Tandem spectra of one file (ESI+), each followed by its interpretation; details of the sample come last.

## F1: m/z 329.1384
strong (>30%): 269.1164 [C17H17O3+ loss of C2H4O2] 329.1374 [precursor]
medium (5-30%): 171.1162 [C13H15+] 173.0956 [C12H13O+] 185.0955 [C13H13O+] 195.1160 [C15H15+] 199.1111 [C14H15O+] 209.0956 [C15H13O+] 209.1318 [C16H17+] 213.0904 [C14H13O2+] 213.1267 [C15H17O+] 223.1109 [C16H15O+] 223.1473 [C17H19+] 227.1058 [C15H15O2+] 237.1265 [C17H17O+ loss of C2H4O4] 241.0851 [C15H13O3+ loss of C4H8O2] 241.1215 [C16H17O2+ loss of C3H4O3] 251.1060 [C17H15O2+ loss of C2H6O3] 255.1009 [C16H15O3+ loss of C3H6O2] 255.1372 [C17H19O2+ loss of C2H2O3] 269.0800 [C16H13O4+ loss of C3H8O] 269.1528 283.1320 [C18H19O3+ loss of CH2O2] 283.1686 297.1111 [C18H17O4+ loss of CH4O] 301.1424 [C18H21O4+ loss of CO] 311.1270 [C19H19O4+ loss of H2O] 311.1632
What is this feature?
Composition C19H21O5+; not identified further. May be an in-source fragment. Confidence 1.00. RT = 7.1 min

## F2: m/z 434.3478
strong (>30%): 288.2893 [C17H38NO2+] 434.3469 [precursor]
medium (5-30%): 75.0438 [C3H7O2+] 270.2786 [C17H36NO+]
weak (<5%): 73.0281 417.1900
Best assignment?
Composition C23H48NO6+; not identified further. Confidence 0.96. RT = 7.5 min

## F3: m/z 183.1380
strong (>30%): 55.0177 [C3H3O+] 55.0541 [C4H7+] 57.0333 [C3H5O+] 67.0540 [C5H7+] 79.0540 [C6H7+] 81.0696 [C6H9+] 91.0540 [C7H7+ loss of C4H12O2] 93.0697 [C7H9+ loss of C4H10O2] 95.0853 [C7H11+ loss of C4H8O2] 105.0697 [C8H9+ loss of C3H10O2] 107.0853 [C8H11+ loss of C3H8O2] 109.0646 [C7H9O+ loss of C4H10O] 109.1010 [C8H13+ loss of C3H6O2] 111.0802 [C7H11O+ loss of C4H8O] 113.9634 123.0802 [C8H11O+ loss of C3H8O] 123.1166 [C9H15+ loss of C2H4O2] 147.1167 [C11H15+ loss of 2 H2O] 155.0854 168.0932
medium (5-30%): 69.0696 [C5H9+] 71.0489 [C4H7O+] 83.0489 [C5H7O+] 85.0645 [C5H9O+ loss of C6H10O] 95.0489 [C6H7O+ loss of C5H12O] 119.0853 [C9H11+ loss of C2H8O2] 153.0698 165.1273 [C11H17O+ loss of H2O]
What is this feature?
Composition C11H19O2+; not identified further. Confidence 1.00. RT = 7.3 min

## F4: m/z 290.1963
strong (>30%): 159.1166 [C12H15+] 177.1271 [C12H17O+] 195.1378 [C12H19O2+ loss of C2H9NO3] 209.1534 [C13H21O2+ loss of CH7NO3] 223.1326 [C13H19O3+ loss of CH9NO2]
medium (5-30%): 67.0540 [C5H7+] 81.0696 [C6H9+] 93.0696 [C7H9+] 95.0852 [C7H11+] 107.0853 [C8H11+] 111.0438 [C6H7O2+] 121.0646 [C8H9O+] 133.1009 [C10H13+] 135.0801 [C9H11O+] 135.1166 [C10H15+] 139.0751 [C8H11O2+] 149.1322 [C11H17+] 162.0548 187.1115 [C13H15O+] 205.1221 [C13H17O2+ loss of CH11NO3] 213.1120 [C11H17O4+ loss of C3H11NO] 230.0809 230.1171 237.1483 [C14H21O3+ loss of 2 H2O + NH3] 241.1067 241.1431 [C13H21O4+ loss of CH7NO] 255.1589 [C14H23O4+ loss of H2O + NH3] 258.0759
What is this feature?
C14H28NO5+; most likely C14H24O5 as [M+NH4]+. No structure assigned. Confidence 0.95. RT = 7.2 min

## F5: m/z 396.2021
strong (>30%): 95.0852 [C7H11+] 262.1435 [C15H20NO3+] 276.1592 [C16H22NO3+] 294.1697 [C16H24NO4+] 336.1803 [C18H26NO5+ loss of C2H4O2]
medium (5-30%): 80.0492 [C5H6N+] 122.0598 [C7H8NO+] 140.0703 [C7H10NO2+] 145.1009 [C11H13+] 155.1064 [C9H15O2+] 157.1010 [C12H13+] 182.0809 [C9H12NO3+] 185.0958 [C13H13O+] 201.0907 [C13H13O2+] 202.1222 [C13H16NO+] 205.1220 [C13H17O2+] 217.1221 [C14H17O2+] 234.1486 [C14H20NO2+] 244.1328 [C15H18NO2+] 245.1171 [C15H17O3+] 277.1432 [C16H21O4+] 301.1431 [C18H21O4+ loss of C2H9NO3] 304.1544 [C17H22NO4+ loss of C3H8O3] 333.1696 [C19H25O5+ loss of CH5NO2] 354.1907 [C18H28NO6+ loss of C2H2O] 361.1641 [C20H25O6+ loss of H2O + NH3] 379.1749 [C20H27O7+ loss of NH3] 396.2016 [precursor]
Best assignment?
Composition C20H30NO7+; not identified further. Likely class: Carboxylic acids and derivatives. Confidence 1.00. RT = 7.7 min

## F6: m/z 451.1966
strong (>30%): 373.1645 [C21H25O6+ loss of C2H6O3] 419.1698 [C22H27O8+ loss of CH4O] 451.1953 [precursor]
medium (5-30%): 123.0801 [C8H11O+] 135.0802 [C9H11O+] 173.0959 [C12H13O+] 203.1063 [C13H15O2+] 245.1168 [C15H17O3+] 253.1223 [C17H17O2+] 271.0962 [C16H15O4+] 271.1323 [C17H19O3+] 281.1166 285.1122 [C17H17O4+] 285.1486 [C18H21O3+] 299.1272 [C18H19O4+] 313.1429 [C19H21O4+] 327.1220 327.1587 [C20H23O4+] 341.1383 [C20H21O5+] 345.1696 [C20H25O5+] 355.1535 [C21H23O5+ loss of C2H8O4] 359.1490 [C20H23O6+ loss of C3H8O3] 377.1588 [C20H25O7+ loss of C3H6O2] 387.1806 391.1748 [C21H27O7+ loss of C2H4O2] 401.1595 [C22H25O7+ loss of CH6O2] 415.1746 [C23H27O7+ loss of 2 H2O] 433.1865
What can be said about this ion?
Composition C23H31O9+; not identified further. Confidence 0.99. RT = 7.6 min

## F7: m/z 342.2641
strong (>30%): 95.0852 [C7H11+] 140.1066 [C8H14NO+] 158.1173 [C8H16NO2+] 172.1329 [C9H18NO2+] 190.1434 [C9H20NO3+] 324.2530 [C19H34NO3+ loss of H2O] 342.2636 [precursor]
medium (5-30%): 69.0696 [C5H9+] 81.0695 [C6H9+] 93.0696 [C7H9+] 98.0596 [C5H8NO+] 98.0961 [C6H12N+] 99.0801 [C6H11O+] 107.0852 [C8H11+] 112.1116 [C7H14N+] 123.0801 [C8H11O+] 135.1166 [C10H15+] 155.1063 [C9H15O2+] 173.1170 [C9H17O3+] 191.0700 193.0856 205.0857 275.1270 283.0963 283.1326 293.1380 307.1538 325.1641
What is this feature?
Composition C19H36NO4+; not identified further. Confidence 1.00. RT = 7.2 min

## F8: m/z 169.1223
strong (>30%): 55.0177 [C3H3O+] 67.0540 [C5H7+] 81.0696 [C6H9+ loss of C4H8O2] 95.0488 [C6H7O+ loss of C4H10O] 109.0645 [C7H9O+ loss of C3H8O] 109.1009 [C8H13+ loss of C2H4O2]
medium (5-30%): 55.0541 [C4H7+] 57.0697 [C4H9+] 69.0696 [C5H9+] 71.0488 [C4H7O+ loss of C6H10O] 79.0539 [C6H7+ loss of C4H10O2] 83.0488 [C5H7O+ loss of C5H10O] 85.0645 [C5H9O+ loss of C5H8O] 91.0540 [C7H7+ loss of C3H10O2] 93.0696 [C7H9+ loss of C3H8O2] 95.0852 [C7H11+ loss of C3H6O2] 105.0696 [C8H9+ loss of C2H8O2] 107.0853 [C8H11+ loss of C2H6O2] 113.0594 [C6H9O2+ loss of C4H8] 123.0802 [C8H11O+ loss of C2H6O] 123.1166 [C9H15+ loss of CH2O2] 127.0751 [C7H11O2+ loss of C3H6] 133.1009 [C10H13+ loss of 2 H2O] 141.0696 151.1115 [C10H15O+ loss of H2O] 153.0697 154.0774 169.1221 [precursor]
Best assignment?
Composition C10H17O2+; not identified further. Confidence 1.00. RT = 7.7 min

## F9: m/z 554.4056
strong (>30%): 554.4044 [precursor]
medium (5-30%): 156.1016 [C8H14NO2+] 312.2162 [C17H30NO4+] 518.3834 [C31H52NO5+ loss of 2 H2O] 536.3942 [C31H54NO6+ loss of H2O]
weak (<5%): 95.0851 [C7H11+] 123.0800 [C8H11O+] 238.1796 [C14H24NO2+] 284.2210 [C16H30NO3+] 294.2058 [C17H28NO3+] 309.1480 385.1628 427.1752 441.1901 444.3466 [C28H46NO3+] 459.1631 462.3574 [C28H48NO4+ loss of C3H8O3] 473.2154 480.3687 [C28H50NO5+ loss of C3H6O2] 487.1593 487.1962 500.3727 [C31H50NO4+ loss of 3 H2O] 501.2472 505.1687 505.2064 519.1841 519.2217 519.2570
Best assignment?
Best ion formula, uncertain: C31H56NO7+. Confidence 0.64. RT = 7.3 min

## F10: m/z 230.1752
strong (>30%): 69.0696 [C5H9+] 135.1166 [C10H15+ loss of C2H9NO3] 153.1272 [C10H17O+ loss of C2H7NO2] 198.1487 [C11H20NO2+ loss of CH4O]
medium (5-30%): 55.0541 [C4H7+] 57.0698 [C4H9+] 67.0540 [C5H7+] 79.0540 [C6H7+] 81.0696 [C6H9+] 83.0852 [C6H11+] 93.0696 [C7H9+] 95.0853 [C7H11+] 97.0645 [C6H9O+] 100.0754 [C5H10NO+] 107.0853 [C8H11+] 109.1010 [C8H13+] 111.0802 [C7H11O+] 111.1166 [C8H15+] 121.1010 [C9H13+] 152.1432 [C10H18N+ loss of C2H6O3] 163.1116 [C11H15O+ loss of CH9NO2] 170.1537 [C10H20NO+ loss of C2H4O2]
weak (<5%): 57.0334 83.0488 97.1009 114.0911 145.1010 [C11H13+ loss of CH11NO3] 177.1635
Annotation?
C12H24NO3+; most likely C12H23NO3 as [M+H]+. No structure assigned. Likely class: Fatty Acyls. Confidence 0.97. RT = 7.1 min

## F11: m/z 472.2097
strong (>30%): 107.0488 [C7H7O+] 171.0800 [C12H11O+] 197.0957 [C14H13O+] 211.1113 [C15H15O+] 247.0880 [C15H16ClO+] 419.1625 423.1645 437.1778
medium (5-30%): 95.0487 [C6H7O+] 129.0541 [C6H9O3+] 155.0699 [C8H11O3+] 173.0957 [C12H13O+] 187.1115 [C13H15O+] 215.1062 [C14H15O2+] 221.0956 [C16H13O+] 241.0620 [C12H14ClO3+] 265.0987 [C15H18ClO2+] 317.1376 [C15H24ClNO4+•] 345.1326 [C16H24ClNO5+•] 347.1638 [C20H26ClNO2+•] 365.1746 [C20H28ClNO3+•] 377.1588 [C17H28ClNO6+•] 391.1386 [C17H26ClNO7+•] 395.1692 401.1513 [C23H26ClO4+ loss of H9NO3] 405.1539 [C18H28ClNO7+•] 423.1281 455.1901
What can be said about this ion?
Composition C23H35ClNO7+; not identified further. Confidence 0.91. RT = 7.3 min

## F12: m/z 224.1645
strong (>30%): 164.1068 [C10H14NO+ loss of C3H8O] 206.1536 [C13H20NO+ loss of H2O] 224.1641 [precursor]
medium (5-30%): 136.0755 [C8H10NO+ loss of C5H12O] 148.0755 150.0911 [C9H12NO+ loss of C4H10O] 152.1068 [C9H14NO+ loss of C4H8O] 163.0990 [C10H13NO+•] 178.1223 [C11H16NO+ loss of C2H6O]
weak (<5%): 55.0542 93.0697 [C7H9+] 95.0853 107.0853 124.0755 [C7H10NO+] 162.0911 [C10H12NO+ loss of C3H10O] 180.1379 [C11H18NO+ loss of C2H4O]
What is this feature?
C13H22NO2+; most likely C13H21NO2 as [M+H]+. No structure assigned. Confidence 0.84. RT = 7.7 min

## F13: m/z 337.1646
strong (>30%): 147.0802 [C10H11O+] 157.1010 [C12H13+] 161.0957 [C11H13O+] 173.0958 [C12H13O+] 175.1113 [C12H15O+] 185.0957 [C13H13O+] 189.0907 [C12H13O2+] 199.1114 [C14H15O+] 203.0701 [C12H11O3+] 203.1064 [C13H15O2+] 217.0857 [C13H13O3+] 217.1221 [C14H17O2+] 227.1065 [C15H15O2+] 231.1013 [C14H15O3+] 231.1376 [C15H19O2+] 245.0806 245.1170 [C15H17O3+ loss of C3H8O3] 259.0962 [C15H15O4+ loss of C3H10O2] 259.1326 [C16H19O3+ loss of C2H6O3] 263.0909 [C14H15O5+ loss of C4H10O] 277.1067 [C15H17O5+ loss of C3H8O] 277.1430 [C16H21O4+ loss of C2H4O2] 287.1274 [C17H19O4+ loss of CH6O2] 291.1589 [C17H23O4+ loss of CH2O2] 305.1018 305.1382 [C17H21O5+ loss of CH4O] 319.1534 [C18H23O5+ loss of H2O] 337.1637 [precursor]
What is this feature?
Composition C18H25O6+; not identified further. Confidence 0.99. RT = 7.0 min

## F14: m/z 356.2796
strong (>30%): 140.1068 [C8H14NO+] 158.1174 [C8H16NO2+] 176.1279 [C8H18NO3+] 356.2791 [precursor]
medium (5-30%): 81.0697 [C6H9+] 87.0438 [C4H7O2+] 95.0853 [C7H11+] 98.0599 [C5H8NO+] 98.0962 [C6H12N+] 99.0803 [C6H11O+] 112.1119 [C7H14N+] 123.0802 [C8H11O+] 141.0908 [C8H13O2+] 159.0804 [C11H11O+] 261.1485 269.1165 279.1226 283.1326 297.1117 297.1481 307.1539 321.1693 339.1798 339.2528 [C20H35O4+ loss of NH3]
weak (<5%): 121.1010 [C9H13+] 133.1012 [C10H13+] 173.0960 [C12H13O+] 229.1221
Annotation?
Composition C20H38NO4+; not identified further. Confidence 1.00. RT = 7.8 min

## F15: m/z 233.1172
strong (>30%): 149.0595 [C9H9O2+ loss of C5H8O] 173.0958 [C12H13O+ loss of C2H4O2] 205.1221 [C13H17O2+ loss of CO] 215.1064 [C14H15O2+ loss of H2O] 233.1169 [precursor]
medium (5-30%): 79.0540 [C6H7+] 81.0696 [C6H9+] 91.0540 [C7H7+] 93.0697 [C7H9+] 105.0697 [C8H9+] 117.0696 [C9H9+] 119.0853 [C9H11+] 121.0645 [C8H9O+] 125.0595 131.0853 [C10H11+] 133.1010 [C10H13+] 135.0802 [C9H11O+ loss of C5H6O2] 143.0853 [C11H11+ loss of C3H6O3] 145.0646 [C10H9O+ loss of C4H8O2] 145.1009 [C11H13+ loss of C3H4O3] 155.0853 [C12H11+ loss of C2H6O3] 159.0802 [C11H11O+ loss of C3H6O2] 159.1166 [C12H15+ loss of C2H2O3] 173.0594 [C11H9O2+ loss of C3H8O] 173.1322 187.1115 [C13H15O+ loss of CH2O2] 191.1064 [C12H15O2+ loss of C2H2O] 201.0908
What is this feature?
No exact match. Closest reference: parthenolide, C=C1C(=O)OC2C1CCC(C)=CCCC1(C)OC21 ([M+H-H2O]+ 231.1380), shifted by +1.9793 (+O -CH2). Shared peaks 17, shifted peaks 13. Ion formula C14H17O3+. The scaffold is a hypothesis. RT = 7.9 min

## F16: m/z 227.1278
strong (>30%): 91.0540 [C7H7+] 107.0853 [C8H11+] 121.1009 [C9H13+] 125.0959 [C8H13O+] 131.0854 [C10H11+ loss of C2H8O4] 139.1115 149.0959 [C10H13O+ loss of C2H6O3] 153.0908 [C9H13O2+ loss of C3H6O2] 167.1065 [C10H15O2+ loss of C2H4O2] 195.1013 [C11H15O3+ loss of CH4O]
medium (5-30%): 55.0177 67.0540 [C5H7+] 69.0697 [C5H9+] 71.0489 [C4H7O+] 79.0540 [C6H7+] 81.0696 [C6H9+] 93.0697 [C7H9+] 95.0853 [C7H11+] 101.0595 105.0697 [C8H9+] 119.0853 [C9H11+] 123.0802 [C8H11O+] 125.0595 [C7H9O2+] 133.1010 [C10H13+ loss of C2H6O4] 135.0802 [C9H11O+ loss of C3H8O3] 177.0907 [C11H13O2+ loss of CH6O2] 199.1115 213.1119
Identity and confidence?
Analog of Methyl jasmonate (CCC=CCC1C(=O)CCC1CC(=O)OC); mass difference +1.9793, +O -CH2. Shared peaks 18, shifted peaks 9. So [M+H]+ of C12H18O4. The scaffold is a hypothesis. RT = 7.7 min

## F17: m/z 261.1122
strong (>30%): 145.1009 [C11H13+] 159.0802 [C11H11O+] 159.1166 [C12H15+] 173.0957 [C12H13O+ loss of C3H4O3] 187.1114 [C13H15O+ loss of C2H2O3] 201.0907 [C13H13O2+ loss of C2H4O2] 201.1271 215.1063 [C14H15O2+ loss of CH2O2] 261.1117 [precursor]
medium (5-30%): 95.0488 [C6H7O+] 105.0696 [C8H9+] 109.0645 [C7H9O+] 113.0594 [C6H9O2+] 119.0488 [C8H7O+] 119.0852 [C9H11+] 131.0852 [C10H11+] 145.0645 [C10H9O+] 147.0437 [C9H7O2+] 155.0853 [C12H11+] 157.1009 [C12H13+] 173.1322 [C13H17+ loss of C2O4] 187.0749 [C12H11O2+ loss of C3H6O2] 201.0544 [C12H9O3+ loss of C3H8O] 215.1427 229.0856 [C14H13O3+ loss of CH4O] 233.1169 [C14H17O3+ loss of CO] 243.1013 [C15H15O3+ loss of H2O] 243.1376
Which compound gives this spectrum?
Composition C15H17O4+; not identified further. Confidence 1.00. RT = 7.6 min

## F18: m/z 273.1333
strong (>30%): 93.0698 [C7H9+] 95.0854 [C7H11+] 107.0854 [C8H11+] 111.0439 [C6H7O2+] 111.0803 [C7H11O+] 121.0646 [C8H9O+] 125.0960 [C8H13O+] 135.0803 [C9H11O+] 145.0647 [C10H9O+] 153.0909 [C9H13O2+] 155.0701 [C8H11O3+] 157.1010 [C12H13+] 163.0752 [C10H11O2+] 167.1065 [C10H15O2+] 171.1014 [C9H15O3+] 171.1167 177.0908 [C11H13O2+ loss of C2H8O4] 185.0959 199.1116 205.0858 [C12H13O3+ loss of CH8O3] 213.0909 213.1272 223.0963 [C12H15O4+ loss of CH6O2]
medium (5-30%): 173.0595 [C11H9O2+] 181.0857 [C10H13O3+ loss of C3H8O3] 185.1323 199.0751 227.1064
Which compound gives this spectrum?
C13H21O6+; most likely C13H20O6 as [M+H]+. No structure assigned. Confidence 0.97. RT = 7.0 min

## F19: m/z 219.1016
strong (>30%): 131.0854 [C10H11+ loss of C3H4O3] 145.1009 [C11H13+ loss of C2H2O3] 159.0803 [C11H11O+ loss of C2H4O2] 159.1167 173.0959 [C12H13O+ loss of CH2O2] 191.1064 [C12H15O2+ loss of CO] 219.1013 [precursor]
medium (5-30%): 55.0177 [C3H3O+] 67.0540 [C5H7+] 79.0540 [C6H7+] 81.0696 [C6H9+] 91.0540 [C7H7+] 93.0697 [C7H9+] 105.0697 [C8H9+] 111.0439 [C6H7O2+] 117.0696 [C9H9+] 119.0853 [C9H11+] 135.0439 [C8H7O2+ loss of C5H8O] 135.0802 [C9H11O+ loss of C4H4O2] 145.0646 [C10H9O+ loss of C3H6O2] 149.0959 [C10H13O+ loss of C3H2O2] 159.0439 [C10H7O2+ loss of C3H8O] 163.0752 [C10H11O2+ loss of C3H4O] 163.1116 [C11H15O+ loss of C2O2] 173.1323 177.0908 [C11H13O2+ loss of C2H2O] 187.0752 [C12H11O2+ loss of CH4O] 201.0908 [C13H13O2+ loss of H2O]
Identity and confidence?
Composition C13H15O3+; not identified further. Confidence 1.00. RT = 7.4 min

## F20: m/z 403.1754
strong (>30%): 403.1745 [precursor]
medium (5-30%): 223.1116 [C16H15O+] 227.1064 [C15H15O2+] 237.1270 [C17H17O+] 241.1220 [C16H17O2+] 251.1064 [C17H15O2+] 255.1012 [C16H15O3+] 255.1375 [C17H19O2+] 265.1221 [C18H17O2+] 269.1168 [C17H17O3+] 269.1535 [C18H21O2+] 283.0963 [C17H15O4+] 283.1327 [C18H19O3+] 297.1119 [C18H17O4+] 297.1482 [C19H21O3+] 311.1279 [C19H19O4+ loss of C3H8O3] 311.1637 [C20H23O3+ loss of C2H4O4] 315.1588 [C19H23O4+ loss of C3H4O3] 325.1432 [C20H21O4+ loss of C2H6O3] 329.1380 [C19H21O5+ loss of C3H6O2] 339.1588 [C21H23O4+ loss of CH2O2 + H2O] 343.1174 [C19H19O6+ loss of C3H8O] 343.1538 [C20H23O5+ loss of C2H4O2] 357.1695 [C21H25O5+ loss of CH2O2] 357.2055 371.1488 [C21H23O6+ loss of CH4O] 385.1643 [C22H25O6+ loss of H2O] 385.2010
Which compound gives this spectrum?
Composition C22H27O7+; not identified further. Confidence 1.00. RT = 7.0 min

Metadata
Acquired on: Orbitrap Fusion Lumos
Preparation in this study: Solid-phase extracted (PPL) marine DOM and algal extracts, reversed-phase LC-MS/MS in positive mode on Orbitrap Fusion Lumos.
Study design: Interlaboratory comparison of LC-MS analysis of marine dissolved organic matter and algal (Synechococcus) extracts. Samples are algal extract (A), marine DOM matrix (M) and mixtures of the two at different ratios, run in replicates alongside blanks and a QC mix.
Material: marine dissolved organic matter
Method: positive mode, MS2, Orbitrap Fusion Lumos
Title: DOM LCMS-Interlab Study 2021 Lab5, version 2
